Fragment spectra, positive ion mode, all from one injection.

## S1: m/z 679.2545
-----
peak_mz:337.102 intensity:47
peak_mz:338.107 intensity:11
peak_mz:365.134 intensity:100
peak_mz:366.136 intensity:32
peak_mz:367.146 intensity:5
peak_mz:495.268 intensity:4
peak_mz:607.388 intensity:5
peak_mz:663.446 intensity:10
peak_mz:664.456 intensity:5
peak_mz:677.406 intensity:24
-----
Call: Unknown. Observed at 622 s.

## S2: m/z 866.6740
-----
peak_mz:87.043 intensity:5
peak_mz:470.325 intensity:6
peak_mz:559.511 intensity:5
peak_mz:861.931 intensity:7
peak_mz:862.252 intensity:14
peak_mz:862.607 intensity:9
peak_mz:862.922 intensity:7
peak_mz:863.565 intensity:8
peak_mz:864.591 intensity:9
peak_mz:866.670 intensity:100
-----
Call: No annotation. Observed at 635 s.

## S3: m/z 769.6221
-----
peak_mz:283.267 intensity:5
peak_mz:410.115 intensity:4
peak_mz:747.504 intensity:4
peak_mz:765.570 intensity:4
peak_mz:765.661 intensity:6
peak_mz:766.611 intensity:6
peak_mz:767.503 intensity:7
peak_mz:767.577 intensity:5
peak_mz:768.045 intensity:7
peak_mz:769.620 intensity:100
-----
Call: No annotation. Observed at 634 s.

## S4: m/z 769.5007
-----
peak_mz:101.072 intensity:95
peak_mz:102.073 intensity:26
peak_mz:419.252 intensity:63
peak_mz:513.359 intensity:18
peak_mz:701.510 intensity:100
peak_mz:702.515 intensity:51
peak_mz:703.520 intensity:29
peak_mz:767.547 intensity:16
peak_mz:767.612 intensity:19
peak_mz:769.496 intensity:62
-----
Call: No annotation. Observed at 619 s.

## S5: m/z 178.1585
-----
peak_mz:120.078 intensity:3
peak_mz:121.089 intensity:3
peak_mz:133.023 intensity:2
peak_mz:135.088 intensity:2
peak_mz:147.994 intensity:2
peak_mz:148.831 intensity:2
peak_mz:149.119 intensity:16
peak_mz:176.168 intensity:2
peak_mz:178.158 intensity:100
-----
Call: Ion C12H20N+, likely [M+H]+ of C12H19N; structure open. Confidence 0.94. Observed at 660 s.
Annotated peaks: 121.089: C8H11N+•; 149.119: C10H15N+•; 178.158: C12H20N+ (precursor)
Candidates, with the chance of each: triethyl(phenyl)azanium, CC[N+](CC)(CC)c1ccccc1 as [M]+ (0.14); 3-methyl-2,6-dipropylpyridine, CCCc1ccc(C)c(CCC)n1 as [M+H]+ (0.06); 5-methyl-2,4-dipropylpyridine, CCCc1cc(CCC)c(C)cn1 as [M+H]+ (0.05); other (0.75)

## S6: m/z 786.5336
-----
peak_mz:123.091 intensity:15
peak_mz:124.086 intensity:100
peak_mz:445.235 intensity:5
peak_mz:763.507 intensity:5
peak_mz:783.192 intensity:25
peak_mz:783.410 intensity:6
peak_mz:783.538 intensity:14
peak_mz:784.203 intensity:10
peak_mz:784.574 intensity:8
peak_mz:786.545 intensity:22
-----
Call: No annotation. Observed at 618 s.

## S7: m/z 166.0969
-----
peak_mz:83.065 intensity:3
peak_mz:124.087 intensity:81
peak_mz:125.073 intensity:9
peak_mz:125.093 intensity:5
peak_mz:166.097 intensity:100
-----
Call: Ion C8H12N3O+, likely [M+H]+ of C8H11N3O; structure open. Class: Organonitrogen compounds. Confidence 1.00. Observed at 661 s.
Annotated peaks: 124.087: C6H10N3+ loss of C2H2O; 166.097: C8H12N3O+ (precursor)
Candidates for C8H11N3O [M+H]+, with the chance of each: N-(4,6-dimethylpyrimidin-2-yl)acetamide, CC(=O)Nc1nc(C)cc(C)n1 (0.05); N-(2,5-dimethylpyrimidin-4-yl)acetamide, CC(=O)Nc1nc(C)ncc1C (in silico) (0.05); other (0.90)

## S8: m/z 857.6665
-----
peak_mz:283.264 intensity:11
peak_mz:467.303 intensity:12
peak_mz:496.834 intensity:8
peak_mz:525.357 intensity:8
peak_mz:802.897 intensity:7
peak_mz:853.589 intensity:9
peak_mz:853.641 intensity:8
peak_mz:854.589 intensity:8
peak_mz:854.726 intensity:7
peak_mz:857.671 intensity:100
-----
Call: Unassigned. Observed at 630 s.

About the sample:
Species: Homo sapiens
Acquired on: maXis
Preparation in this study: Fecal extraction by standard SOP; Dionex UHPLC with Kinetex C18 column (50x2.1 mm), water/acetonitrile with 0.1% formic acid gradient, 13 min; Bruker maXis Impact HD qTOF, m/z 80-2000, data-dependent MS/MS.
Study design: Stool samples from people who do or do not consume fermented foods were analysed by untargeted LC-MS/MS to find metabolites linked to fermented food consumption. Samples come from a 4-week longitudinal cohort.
Material: feces
Dataset: Danone fermentation study
Tags: fecal, fermentation, fermented foods
